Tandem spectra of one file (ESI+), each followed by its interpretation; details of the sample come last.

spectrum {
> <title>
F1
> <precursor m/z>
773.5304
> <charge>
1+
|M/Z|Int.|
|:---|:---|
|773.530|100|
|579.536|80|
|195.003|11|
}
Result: Ion C40H79NaO10P+, likely [M+Na]+ of C40H79O10P; structure open. Likely class: Glycerophospholipids. RT 380 s.
Peaks:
  195.003 C3H9NaO6P+
  579.536 C37H71O4+
  773.530 C40H79NaO10P+ precursor

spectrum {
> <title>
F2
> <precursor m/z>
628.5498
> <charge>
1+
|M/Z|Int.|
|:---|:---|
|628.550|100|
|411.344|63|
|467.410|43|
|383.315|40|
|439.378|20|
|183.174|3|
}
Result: [M+NH4]+ of TG 34:0, C37H70O6 (rule-based lipid annotation). RT 494 s.
Peaks:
  183.174 C12H23O+
  383.315 C23H43O4+
  411.344 C25H47O4+
  439.378 C27H51O4+
  467.410 C29H55O4+
  628.550 C37H74NO6+ precursor

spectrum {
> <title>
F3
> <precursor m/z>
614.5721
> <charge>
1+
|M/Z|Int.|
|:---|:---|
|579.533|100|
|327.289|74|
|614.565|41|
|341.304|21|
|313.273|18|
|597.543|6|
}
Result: Head-group and chain ions give diacylglycerol: DG 17:0_17:0, C37H72O5, [M+NH4]+. RT 499 s.
Peaks:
  313.273 C19H37O3+
  327.289 C20H39O3+
  341.304 C21H41O3+
  579.533 C37H71O4+
  597.543 C37H73O5+
  614.565 C37H76NO5+ precursor

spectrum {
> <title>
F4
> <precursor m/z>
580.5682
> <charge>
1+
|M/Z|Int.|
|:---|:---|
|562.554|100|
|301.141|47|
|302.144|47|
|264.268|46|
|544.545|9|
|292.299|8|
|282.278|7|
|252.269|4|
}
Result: ceramide; Cer 18:1;O2/19:0; C37H73NO3; [M+H]+. Double-bond positions are not determined. RT 463 s.
Peaks:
  252.269 C17H34N+
  264.268 C18H34N+
  282.278 C18H36NO+
  292.299 C20H38N+
  544.545 C37H70NO+
  562.554 C37H72NO2+

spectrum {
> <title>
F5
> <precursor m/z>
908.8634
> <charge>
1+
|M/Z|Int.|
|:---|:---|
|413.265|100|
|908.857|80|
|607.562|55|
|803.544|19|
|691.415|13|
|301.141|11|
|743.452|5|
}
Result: triacylglycerol; TG 54:0; C57H110O6; [M+NH4]+. RT 673 s.

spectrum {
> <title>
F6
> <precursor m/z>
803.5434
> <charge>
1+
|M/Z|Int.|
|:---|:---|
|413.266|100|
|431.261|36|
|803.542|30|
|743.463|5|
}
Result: Ion formula C48H76NaO8+; adduct and structure open. Likely class: Steroids and steroid derivatives. RT 659 s.
Peaks:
  431.261 C20H40NaO8+
  803.542 C48H76NaO8+ precursor

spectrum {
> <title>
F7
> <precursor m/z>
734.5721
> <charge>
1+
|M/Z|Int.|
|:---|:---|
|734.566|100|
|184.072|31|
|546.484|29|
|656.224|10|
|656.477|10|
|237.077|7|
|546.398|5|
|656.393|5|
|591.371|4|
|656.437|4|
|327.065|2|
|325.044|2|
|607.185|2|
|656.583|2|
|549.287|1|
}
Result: Fragments are those of a phosphatidylcholine. Mass fits PC 32:0, C40H80NO8P, as [M+H]+. Only the total of carbons and double bonds is known. RT 394 s.
Peaks:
  184.072 C5H15NO4P+
  656.477 C37H69O7P+•
  734.566 C40H81NO8P+ precursor

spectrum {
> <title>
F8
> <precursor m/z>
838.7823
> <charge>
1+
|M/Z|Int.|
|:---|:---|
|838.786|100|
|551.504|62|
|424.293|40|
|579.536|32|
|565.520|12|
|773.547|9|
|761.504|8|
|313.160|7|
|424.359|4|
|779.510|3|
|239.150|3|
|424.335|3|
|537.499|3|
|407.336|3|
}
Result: Lipid: TG 49:0 (C52H100O6, [M+NH4]+). Only the total of carbons and double bonds is known. RT 642 s.
Peaks:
  407.336 C22H47O6+
  424.359 C29H46NO+
  551.504 C35H67O4+
  565.520 C36H69O4+
  579.536 C37H71O4+
  838.786 C52H104NO6+ precursor

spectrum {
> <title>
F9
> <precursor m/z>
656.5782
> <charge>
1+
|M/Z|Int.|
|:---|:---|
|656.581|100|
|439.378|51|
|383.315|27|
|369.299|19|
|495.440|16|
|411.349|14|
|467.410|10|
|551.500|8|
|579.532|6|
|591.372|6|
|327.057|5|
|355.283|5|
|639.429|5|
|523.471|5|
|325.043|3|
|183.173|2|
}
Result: Tentative composition C39H78NO6+. RT 524 s.
Peaks:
  355.283 C21H39O4+
  369.299 C22H41O4+
  383.315 C23H43O4+
  411.349 C25H47O4+
  439.378 C27H51O4+
  467.410 C29H55O4+
  495.440 C31H59O4+
  523.471 C33H63O4+
  551.500 C35H67O4+
  579.532 C37H71O4+
  656.581 C39H78NO6+ precursor

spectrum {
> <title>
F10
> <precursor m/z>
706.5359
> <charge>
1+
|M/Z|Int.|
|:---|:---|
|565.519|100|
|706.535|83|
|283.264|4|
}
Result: phosphatidylethanolamine; PE 33:0; C38H76NO8P; [M+H]+. RT 419 s.
Peaks:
  283.264 C18H35O2+
  565.519 C36H69O4+
  706.535 C38H77NO8P+ precursor

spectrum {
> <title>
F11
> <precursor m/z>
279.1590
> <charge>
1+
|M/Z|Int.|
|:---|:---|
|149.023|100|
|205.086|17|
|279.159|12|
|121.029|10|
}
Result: Ion C16H23O4+, likely [M+H]+ of C16H22O4; structure open. Likely class: Benzene and substituted derivatives. RT 390 s.
Peaks:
  121.029 C7H5O2+
  149.023 C8H5O3+
  205.086 C12H13O3+
  279.159 C16H23O4+ precursor
Chance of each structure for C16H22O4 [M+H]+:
  0.30 Octyl hydrogen phthalate, CCCCCCCCOC(=O)c1ccccc1C(=O)O
  0.14 Dibutyl phthalate, CCCCOC(=O)c1ccccc1C(=O)OCCCC
  0.06 Diisobutyl phthalate, CC(C)COC(=O)c1ccccc1C(=O)OCC(C)C
  0.03 Butyl isobutyl phthalate, CCCCOC(=O)c1ccccc1C(=O)OCC(C)C
  0.47 something else

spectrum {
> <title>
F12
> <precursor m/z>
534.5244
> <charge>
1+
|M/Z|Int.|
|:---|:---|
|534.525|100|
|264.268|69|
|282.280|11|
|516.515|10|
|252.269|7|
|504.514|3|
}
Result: Ion formula C35H68NO2+; adduct and structure open. Likely class: Sphingolipids. RT 423 s.
Peaks:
  252.269 C17H34N+
  264.268 C18H34N+
  282.280 C18H36NO+
  504.514 C34H66NO+
  516.515 C35H66NO+
  534.525 C35H68NO2+ precursor

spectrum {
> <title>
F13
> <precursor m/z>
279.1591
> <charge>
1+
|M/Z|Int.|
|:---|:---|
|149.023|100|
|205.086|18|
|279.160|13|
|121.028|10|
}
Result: Ion C16H23O4+, likely [M+H]+ of C16H22O4; structure open. Likely class: Benzene and substituted derivatives. RT 446 s.
Peaks:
  121.028 C7H5O2+
  149.023 C8H5O3+
  205.086 C12H13O3+
  279.160 C16H23O4+ precursor
Chance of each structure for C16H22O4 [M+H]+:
  0.30 Octyl hydrogen phthalate, CCCCCCCCOC(=O)c1ccccc1C(=O)O
  0.15 Dibutyl phthalate, CCCCOC(=O)c1ccccc1C(=O)OCCCC
  0.05 Diisobutyl phthalate, CC(C)COC(=O)c1ccccc1C(=O)OCC(C)C
  0.03 Butyl isobutyl phthalate, CCCCOC(=O)c1ccccc1C(=O)OCC(C)C
  0.47 something else

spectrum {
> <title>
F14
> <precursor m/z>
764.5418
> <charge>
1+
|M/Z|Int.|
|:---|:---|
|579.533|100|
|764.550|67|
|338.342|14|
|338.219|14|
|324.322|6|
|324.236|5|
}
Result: [M+H]+ of PS 34:0, C40H78NO10P (rule-based lipid annotation). RT 538 s.
Peaks:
  338.342 C22H44NO+
  579.533 C37H71O4+
  764.550 C40H79NO10P+ precursor

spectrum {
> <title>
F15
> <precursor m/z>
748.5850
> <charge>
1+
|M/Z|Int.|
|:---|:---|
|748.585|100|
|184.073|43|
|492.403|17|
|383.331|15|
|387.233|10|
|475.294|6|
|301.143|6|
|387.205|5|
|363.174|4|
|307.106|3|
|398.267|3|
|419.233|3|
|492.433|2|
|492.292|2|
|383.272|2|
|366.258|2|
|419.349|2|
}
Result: Lipid: PC 33:0 (C41H82NO8P, [M+H]+). Only the total of carbons and double bonds is known. RT 409 s.
Peaks:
  184.073 C5H15NO4P+
  301.143 C18H21O4+
  383.331 C27H43O+
  748.585 C41H83NO8P+ precursor

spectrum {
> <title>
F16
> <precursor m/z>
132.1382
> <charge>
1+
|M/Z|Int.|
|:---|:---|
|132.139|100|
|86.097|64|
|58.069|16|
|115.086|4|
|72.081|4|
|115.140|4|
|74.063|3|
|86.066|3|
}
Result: Ion C7H18NO+, likely [M+H]+ of C7H17NO; structure open. Likely class: Organonitrogen compounds. RT 468 s.
Peaks:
  72.081 C4H10N+
  86.097 C5H12N+
  132.139 C7H18NO+ precursor

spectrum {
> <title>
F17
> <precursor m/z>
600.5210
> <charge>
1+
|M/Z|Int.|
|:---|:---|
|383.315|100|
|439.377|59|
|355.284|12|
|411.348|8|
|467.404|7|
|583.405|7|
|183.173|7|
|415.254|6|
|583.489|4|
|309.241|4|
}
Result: Lipid: TG 32:0 (C35H66O6, [M+NH4]+). RT 464 s.
Peaks:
  183.173 C12H23O+
  309.241 C19H33O3+
  355.284 C21H39O4+
  383.315 C23H43O4+
  411.348 C25H47O4+
  439.377 C27H51O4+

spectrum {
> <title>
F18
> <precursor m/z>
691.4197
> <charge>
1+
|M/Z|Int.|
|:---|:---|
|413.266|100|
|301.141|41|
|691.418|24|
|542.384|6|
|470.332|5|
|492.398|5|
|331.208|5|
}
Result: Ion formula C40H60NaO8+; adduct and structure open. RT 471 s.
Peaks:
  301.141 C16H22NaO4+
  331.208 C15H32NaO6+
  691.418 C40H60NaO8+ precursor

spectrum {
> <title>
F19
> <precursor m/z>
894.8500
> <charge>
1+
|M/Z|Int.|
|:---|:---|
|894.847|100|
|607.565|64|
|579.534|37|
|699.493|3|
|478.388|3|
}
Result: Lipid: TG 53:0 (C56H108O6, [M+NH4]+). RT 665 s.
Peaks:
  478.388 C29H52NO4+
  579.534 C37H71O4+
  607.565 C39H75O4+
  894.847 C56H112NO6+ precursor

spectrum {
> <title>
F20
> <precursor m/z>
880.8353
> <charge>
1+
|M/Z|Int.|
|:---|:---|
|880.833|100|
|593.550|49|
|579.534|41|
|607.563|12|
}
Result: Ion C55H110NO6+, likely [M+NH4]+ of C55H106O6; structure open. Likely class: Glycerolipids. RT 656 s.
Peaks:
  579.534 C37H71O4+
  593.550 C38H73O4+
  607.563 C39H75O4+
  880.833 C55H110NO6+ precursor

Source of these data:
Source: Mus musculus
Sample metadata: run type: standard; method: QTOF positive mode; material: lipid standards
Dataset: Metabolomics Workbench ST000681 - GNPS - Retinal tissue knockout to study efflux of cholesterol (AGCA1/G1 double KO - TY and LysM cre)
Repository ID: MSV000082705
